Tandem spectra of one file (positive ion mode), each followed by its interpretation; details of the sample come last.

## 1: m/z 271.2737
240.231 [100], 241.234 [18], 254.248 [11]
C16H35N2O+; most likely C16H34N2O as [M+H]+. No structure assigned. (p = 1.00). Eluted at 5.2 min.
Fragment ions: 240.231 C15H30NO+ loss of CH5N; 254.248 C16H32NO+ loss of NH3
Chance of each structure for C16H34N2O [M+H]+: N-[3-(methylamino)propyl]dodecanamide, CCCCCCCCCCCC(=O)NCCCNC, p=30%; N-(3-aminopropyl)-N-methyldodecanamide, CCCCCCCCCCCC(=O)N(C)CCCN, p=7%; other, p=63%

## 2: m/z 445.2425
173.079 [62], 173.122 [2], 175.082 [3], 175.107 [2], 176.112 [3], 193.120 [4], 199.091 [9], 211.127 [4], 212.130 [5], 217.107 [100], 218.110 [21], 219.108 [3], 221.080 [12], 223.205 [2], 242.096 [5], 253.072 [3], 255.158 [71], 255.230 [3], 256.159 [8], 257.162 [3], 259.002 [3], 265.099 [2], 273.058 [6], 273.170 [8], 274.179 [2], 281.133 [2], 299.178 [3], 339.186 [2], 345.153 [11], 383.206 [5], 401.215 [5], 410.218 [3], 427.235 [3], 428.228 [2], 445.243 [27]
Composition C22H37O9+; not identified further. This ion alone may not settle the call. (p = 0.93). Eluted at 5.8 min.
Fragment ions: 217.107 C10H17O5+; 221.080 C12H13O4+; 255.158 C14H23O4+; 273.170 C14H25O5+; 345.153 C16H25O8+; 383.206 C20H31O7+ loss of C2H6O2; 401.215 C20H33O8+ loss of C2H4O; 445.243 C22H37O9+ (precursor)

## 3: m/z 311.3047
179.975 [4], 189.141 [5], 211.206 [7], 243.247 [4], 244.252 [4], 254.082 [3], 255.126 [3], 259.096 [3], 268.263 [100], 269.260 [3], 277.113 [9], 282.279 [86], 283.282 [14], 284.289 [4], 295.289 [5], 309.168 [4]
Composition C19H39N2O+; not identified further. This ion alone may not settle the call. (p = 0.90). Eluted at 6.1 min.
Fragment ions: 211.206 C14H27O+; 268.263 C17H34NO+ loss of C2H5N; 282.279 C18H36NO+ loss of CH3N

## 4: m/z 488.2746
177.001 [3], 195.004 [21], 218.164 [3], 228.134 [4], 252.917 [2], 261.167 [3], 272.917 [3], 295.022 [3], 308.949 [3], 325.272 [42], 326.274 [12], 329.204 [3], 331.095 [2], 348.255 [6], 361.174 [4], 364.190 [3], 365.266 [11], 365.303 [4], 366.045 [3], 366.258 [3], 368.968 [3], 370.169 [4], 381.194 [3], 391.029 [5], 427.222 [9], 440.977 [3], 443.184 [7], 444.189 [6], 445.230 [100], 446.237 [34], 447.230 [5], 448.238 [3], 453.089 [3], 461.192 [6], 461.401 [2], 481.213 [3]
C22H44NNaO7P+; most likely C22H44NO7P as [M+Na]+. No structure assigned. Likely class: Glycerophospholipids. (p = 0.95). Eluted at 6.4 min.
Fragment ions: 195.004 C3H9NaO6P+; 365.266 C20H38NaO4+; 427.222 C20H37NaO6P+ loss of C2H7NO; 445.230 C20H39NaO7P+ loss of C2H5N

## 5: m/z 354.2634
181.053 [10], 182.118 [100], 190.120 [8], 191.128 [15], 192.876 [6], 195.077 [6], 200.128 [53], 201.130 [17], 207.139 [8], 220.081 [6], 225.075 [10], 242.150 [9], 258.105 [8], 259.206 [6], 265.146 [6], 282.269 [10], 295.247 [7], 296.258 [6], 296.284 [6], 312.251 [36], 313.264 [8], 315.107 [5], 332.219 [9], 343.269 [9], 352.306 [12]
Composition C20H36NO4+; not identified further. (p = 0.95). Eluted at 6.6 min.
Fragment ions: 182.118 C10H16NO2+; 191.128 C9H19O4+; 200.128 C10H18NO3+; 259.206 C18H27O+ loss of C2H9NO3; 296.258 C18H34NO2+ loss of C2H2O2

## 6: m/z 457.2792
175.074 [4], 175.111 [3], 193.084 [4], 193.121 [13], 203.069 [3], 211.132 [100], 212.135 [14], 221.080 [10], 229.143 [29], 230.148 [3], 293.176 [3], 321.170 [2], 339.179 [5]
Composition C24H41O8+; not identified further. (p = 0.97). Eluted at 6.8 min.
Fragment ions: 193.121 C12H17O2+; 211.132 C12H19O3+; 221.080 C12H13O4+; 229.143 C12H21O4+; 339.179 C18H27O6+

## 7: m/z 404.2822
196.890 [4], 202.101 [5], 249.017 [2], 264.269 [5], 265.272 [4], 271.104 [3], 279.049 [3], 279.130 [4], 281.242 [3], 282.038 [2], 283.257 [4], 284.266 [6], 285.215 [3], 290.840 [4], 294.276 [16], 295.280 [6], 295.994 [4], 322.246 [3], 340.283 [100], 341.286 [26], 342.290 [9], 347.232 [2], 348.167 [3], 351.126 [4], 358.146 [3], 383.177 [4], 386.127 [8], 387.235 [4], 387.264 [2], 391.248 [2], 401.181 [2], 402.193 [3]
Composition C21H42NO4S+; not identified further. Likely class: Carboxylic acids and derivatives. (p = 0.91). Eluted at 7.0 min.
Fragment ions: 264.269 C18H34N+; 340.283 C20H38NO3+ loss of CH4OS

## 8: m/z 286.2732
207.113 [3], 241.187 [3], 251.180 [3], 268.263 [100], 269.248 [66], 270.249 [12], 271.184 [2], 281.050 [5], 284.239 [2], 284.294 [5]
Composition C17H36NO2+; not identified further. (p = 0.98). Eluted at 7.1 min.
Fragment ions: 268.263 C17H34NO+ loss of H2O; 269.248 C17H33O2+ loss of NH3

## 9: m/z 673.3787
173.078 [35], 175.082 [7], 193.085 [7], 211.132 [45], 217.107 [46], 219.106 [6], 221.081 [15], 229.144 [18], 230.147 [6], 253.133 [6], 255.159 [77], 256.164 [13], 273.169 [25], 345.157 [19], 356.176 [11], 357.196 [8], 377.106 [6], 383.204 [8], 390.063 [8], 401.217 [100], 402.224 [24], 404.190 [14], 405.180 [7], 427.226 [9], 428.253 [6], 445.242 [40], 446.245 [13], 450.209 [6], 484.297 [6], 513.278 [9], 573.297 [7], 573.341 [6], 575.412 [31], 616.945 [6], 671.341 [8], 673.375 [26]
Composition C34H57O13+; not identified further. This ion alone may not settle the call. (p = 0.95). Eluted at 7.1 min.
Fragment ions: 211.132 C12H19O3+; 217.107 C10H17O5+; 221.081 C12H13O4+; 229.144 C12H21O4+; 255.159 C14H23O4+; 273.169 C14H25O5+; 356.176 C25H24O2+•; 377.106 C15H21O11+; 401.217 C20H33O8+; 402.224 C20H34O8+•; 445.242 C22H37O9+; 573.341 C33H49O8+; 673.375 C34H57O13+ (precursor)

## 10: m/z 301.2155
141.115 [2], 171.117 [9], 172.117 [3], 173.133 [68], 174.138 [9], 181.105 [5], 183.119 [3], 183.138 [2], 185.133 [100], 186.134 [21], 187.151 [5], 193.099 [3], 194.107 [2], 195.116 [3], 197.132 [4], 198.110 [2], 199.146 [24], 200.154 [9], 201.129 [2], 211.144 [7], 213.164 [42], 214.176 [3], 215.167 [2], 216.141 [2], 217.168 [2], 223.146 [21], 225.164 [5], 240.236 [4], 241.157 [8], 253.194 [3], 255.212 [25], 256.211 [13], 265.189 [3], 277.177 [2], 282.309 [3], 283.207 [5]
C20H29O2+; most likely C20H28O2 as [M+H]+. No structure assigned. (p = 0.97). Eluted at 7.2 min.
Fragment ions: 171.117 C13H15+; 173.133 C13H17+; 185.133 C14H17+; 197.132 C15H17+; 213.164 C16H21+ loss of C4H8O2; 225.164 C17H21+ loss of C3H8O2; 255.212 C19H27+ loss of CH2O2; 283.207 C20H27O+ loss of H2O
Chance of each structure for C20H28O2 [M+H]+: dehydroabietic acid, CC(C)c1ccc2c(c1)CCC1C(C)(C(=O)O)CCCC21C, p=12%; CC(C)c1ccc2c(c1)CC(O)C1C(C)(C=O)CCCC21C, p=4%; CC(C)c1ccc2c(c1)CCC1C2(C)CCC(O)C1(C)C=O, p=4%; other, p=80%

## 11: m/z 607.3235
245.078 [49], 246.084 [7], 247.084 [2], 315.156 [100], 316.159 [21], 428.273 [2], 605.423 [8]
Composition C34H48NaO8+; not identified further. Likely class: Benzene and substituted derivatives. (p = 0.97). Eluted at 7.3 min.
Fragment ions: 245.078 C12H14NaO4+; 315.156 C17H24NaO4+

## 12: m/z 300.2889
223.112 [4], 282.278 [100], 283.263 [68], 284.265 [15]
Composition C18H38NO2+; not identified further. (p = 1.00). Eluted at 7.5 min.
Fragment ions: 282.278 C18H36NO+ loss of H2O; 283.263 C18H35O2+ loss of NH3

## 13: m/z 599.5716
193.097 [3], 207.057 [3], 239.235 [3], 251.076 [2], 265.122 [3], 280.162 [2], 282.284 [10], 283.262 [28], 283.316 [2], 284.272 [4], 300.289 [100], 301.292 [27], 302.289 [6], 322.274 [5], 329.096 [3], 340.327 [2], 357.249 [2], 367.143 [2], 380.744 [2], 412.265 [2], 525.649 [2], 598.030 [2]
Composition C36H75N2O4+; not identified further. (p = 1.00). Eluted at 7.5 min.
Fragment ions: 283.262 C18H35O2+; 300.289 C18H38NO2+; 322.274 C20H36NO2+

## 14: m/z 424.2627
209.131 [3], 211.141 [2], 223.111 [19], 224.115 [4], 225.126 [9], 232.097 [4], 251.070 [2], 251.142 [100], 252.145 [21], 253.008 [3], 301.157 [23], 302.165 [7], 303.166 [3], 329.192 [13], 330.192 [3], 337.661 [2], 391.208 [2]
C30H34NO+; most likely C30H30O as [M+NH4]+. No structure assigned. (p = 0.93). Eluted at 8.1 min.
Fragment ions: 223.111 C16H15O+; 225.126 C16H17O+; 251.142 C18H19O+
Chance of each structure for C30H30O [M+NH4]+: 2,4,6-tris(1-phenylethyl)phenol, CC(c1ccccc1)c1cc(C(C)c2ccccc2)c(O)c(C(C)c2ccccc2)c1, p=29%; 2,3,6-tris(1-phenylethyl)phenol, CC(c1ccccc1)c1ccc(C(C)c2ccccc2)c(C(C)c2ccccc2)c1O, p=8%; 2,4,5-tris(1-phenylethyl)phenol, CC(c1ccccc1)c1cc(C(C)c2ccccc2)c(C(C)c2ccccc2)cc1O, p=7%; other, p=56%

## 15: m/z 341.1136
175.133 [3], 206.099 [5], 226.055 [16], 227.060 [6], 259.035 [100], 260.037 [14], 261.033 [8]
C19H21N2S2+; most likely C19H20N2S2 as [M+H]+. No structure assigned. Likely class: Benzothiazoles. (p = 0.98). Eluted at 8.1 min.
Fragment ions: 206.099 C12H16NS+; 226.055 C13H10N2S+•; 259.035 C13H11N2S2+ loss of C6H10

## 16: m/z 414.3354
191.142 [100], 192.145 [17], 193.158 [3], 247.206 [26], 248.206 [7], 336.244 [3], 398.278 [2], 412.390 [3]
C27H44NO2+; most likely C27H40O2 as [M+NH4]+. No structure assigned. Likely class: Benzene and substituted derivatives. (p = 0.95). Eluted at 8.4 min.
Fragment ions: 191.142 C13H19O+; 247.206 C17H27O+

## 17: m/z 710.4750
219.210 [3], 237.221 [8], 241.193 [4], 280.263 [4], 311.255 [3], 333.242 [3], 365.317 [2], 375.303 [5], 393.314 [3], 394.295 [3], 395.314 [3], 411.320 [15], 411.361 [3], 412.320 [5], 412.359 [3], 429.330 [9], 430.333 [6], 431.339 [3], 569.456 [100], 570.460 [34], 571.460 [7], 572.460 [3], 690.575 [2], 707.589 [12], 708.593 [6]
Fragments are those of a phosphatidylethanolamine. Mass fits PE 34:5, C39H68NO8P, as [M+H]+. Eluted at 9.3 min.
Fragment ions: 237.221 C16H29O+; 280.263 C18H34NO+; 569.456 C37H61O4+

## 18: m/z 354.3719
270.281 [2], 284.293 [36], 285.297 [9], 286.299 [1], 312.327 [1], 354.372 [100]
C23H48NO+; most likely C23H47NO as [M+H]+. No structure assigned. (p = 0.98). Eluted at 9.6 min.
Fragment ions: 284.293 C18H38NO+ loss of C5H10; 354.372 C23H48NO+ (precursor)

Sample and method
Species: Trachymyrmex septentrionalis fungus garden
Instrument: maXis
Study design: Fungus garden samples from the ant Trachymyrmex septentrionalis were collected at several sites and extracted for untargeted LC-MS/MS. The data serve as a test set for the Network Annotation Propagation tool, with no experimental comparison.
Extract: dichloromethane/methanol
Method: C18 reversed phase, ESI, maXis Q-TOF
Material: fungus garden
Project: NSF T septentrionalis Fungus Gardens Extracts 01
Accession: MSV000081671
